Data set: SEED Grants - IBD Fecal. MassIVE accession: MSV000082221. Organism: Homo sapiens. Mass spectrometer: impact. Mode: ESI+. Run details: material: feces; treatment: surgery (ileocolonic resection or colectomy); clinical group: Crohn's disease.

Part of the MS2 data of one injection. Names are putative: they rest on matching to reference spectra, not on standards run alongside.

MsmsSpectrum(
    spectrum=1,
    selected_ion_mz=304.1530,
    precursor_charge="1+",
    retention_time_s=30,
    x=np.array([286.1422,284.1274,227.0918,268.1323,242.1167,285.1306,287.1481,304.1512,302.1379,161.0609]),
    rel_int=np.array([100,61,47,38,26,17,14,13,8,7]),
    ion=["C17H20NO3+","","","C17H18NO2+","C15H16NO2+","","","precursor","",""]
)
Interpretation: Likely formula C17H21NO4 ([M+H]+, ion C17H22NO4+). (p = 0.98).
Ranked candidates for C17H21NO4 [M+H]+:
- Hydromorphinol, CN1CCC23c4c5ccc(O)c4OC2C(O)CCC3(O)C1C5 (0.46)
- nor-6-Oxycodol, COc1ccc2c3c1OC1C(O)CCC4(O)C(C2)NCCC314 (0.09)
- CN1CCC23COc4c(O)ccc(c42)CC1C3(O)CCC=O (0.07)
- Oc1ccc2c3c1OC1C(O)CCC4(O)C(C2)NCCCC314 (0.06)
- none of these (0.32)

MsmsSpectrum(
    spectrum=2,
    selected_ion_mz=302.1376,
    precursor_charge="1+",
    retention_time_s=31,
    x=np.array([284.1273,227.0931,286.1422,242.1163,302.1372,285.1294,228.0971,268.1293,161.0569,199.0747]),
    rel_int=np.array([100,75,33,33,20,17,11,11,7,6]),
    ion=["C17H18NO3+","","","C15H16NO2+","precursor","","","","","C13H11O2+"]
)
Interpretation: Formula C17H19NO4, ion [M+H]+. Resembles Oxymorphone (O=C1CCC2(O)C3Cc4ccc(O)c5c4C2(CCN3C)C1O5) but not peak for peak; possibly an isomer. Class: Benzenoids > Phenanthrenes and derivatives.

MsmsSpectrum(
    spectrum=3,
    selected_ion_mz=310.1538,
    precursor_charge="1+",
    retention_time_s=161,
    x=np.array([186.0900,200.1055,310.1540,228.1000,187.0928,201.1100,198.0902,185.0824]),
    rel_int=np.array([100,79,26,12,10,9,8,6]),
    ion=["C12H12NO+","C13H14NO+","precursor","C14H14NO2+","","","C13H12NO+",""]
)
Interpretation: Likely formula C18H19N3O2 ([M+H]+, ion C18H20N3O2+). Likely class: Indoles and derivatives. (p = 0.92).
Ranked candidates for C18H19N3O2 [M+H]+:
- Cc1nccn1CC1CCc2c(c3cccc(O)c3n2C)C1=O (0.27)
- Cc1nccn1CC1CCc2c(c3ccc(O)cc3n2C)C1=O (0.13)
- Cc1nccn1CC1CCc2c(c3cc(O)ccc3n2C)C1=O (0.10)
- none of these (0.50)

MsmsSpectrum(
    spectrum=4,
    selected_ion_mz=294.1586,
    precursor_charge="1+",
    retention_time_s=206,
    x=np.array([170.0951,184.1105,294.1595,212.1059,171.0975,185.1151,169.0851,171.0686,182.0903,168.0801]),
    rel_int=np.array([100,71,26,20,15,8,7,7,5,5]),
    ion=["C12H12N+","C13H14N+","precursor","C14H14NO+ from *CC1CCc2c(c3ccccc3n2C)C1=O","","","","","","C12H10N+"]
)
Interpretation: Putatively ondansetron (C18H19N3O, [M+H]+): c1cccc2c1c1c(n2C)CCC(Cn2ccnc2C)C1=O Isomers are not excluded.

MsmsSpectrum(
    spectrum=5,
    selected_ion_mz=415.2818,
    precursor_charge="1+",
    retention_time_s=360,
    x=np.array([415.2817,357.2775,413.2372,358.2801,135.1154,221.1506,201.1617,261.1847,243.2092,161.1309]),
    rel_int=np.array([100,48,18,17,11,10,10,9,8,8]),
    ion=["precursor","C24H37O2+","","","C10H15+","","C15H21+","C17H25O2+","C18H27+","C12H17+"]
)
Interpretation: Ion formula C24H40NaO4+; adduct and structure open. Likely class: Steroids and steroid derivatives. (p = 1.00)

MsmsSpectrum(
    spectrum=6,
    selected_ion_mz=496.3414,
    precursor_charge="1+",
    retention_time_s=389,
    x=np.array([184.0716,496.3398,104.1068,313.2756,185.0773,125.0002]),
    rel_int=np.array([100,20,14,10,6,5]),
    ion=["C5H15NO4P+","precursor","C5H14NO+","","",""]
)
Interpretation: Ion formula C24H51NO7P+; adduct and structure open. Likely class: Glycerophospholipids. (p = 0.99)
